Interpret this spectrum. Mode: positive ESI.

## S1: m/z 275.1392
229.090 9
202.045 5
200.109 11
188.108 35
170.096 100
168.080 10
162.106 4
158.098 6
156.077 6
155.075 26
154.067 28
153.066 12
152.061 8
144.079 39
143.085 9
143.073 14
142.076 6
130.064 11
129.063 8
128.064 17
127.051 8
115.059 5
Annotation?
Likely formula C15H18N2O3 ([M+H]+, ion C15H19N2O3+). Estimated probability 0.98. It comes off at 10.7 min.
Peak formulas, by exact mass: 200.109 C13H14NO+ (C2H5NO2 lost); 188.108 C12H14NO+ (C3H5NO2 lost); 170.096 C12H12N+; 168.080 C12H10N+; 158.098 C11H12N+; 153.066 C7H9N2O2+; 143.085 C11H11+; 143.073 C10H9N+•; 127.051 C5H7N2O2+

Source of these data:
Source given for the study: vinegar
Acquired on: Agilent 5977B,  TripleTOF5600
Material: commercial vinegar
Dataset: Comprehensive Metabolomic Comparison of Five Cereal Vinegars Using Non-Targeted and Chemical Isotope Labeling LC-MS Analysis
Keywords: GC-MS, LC-MS
Repository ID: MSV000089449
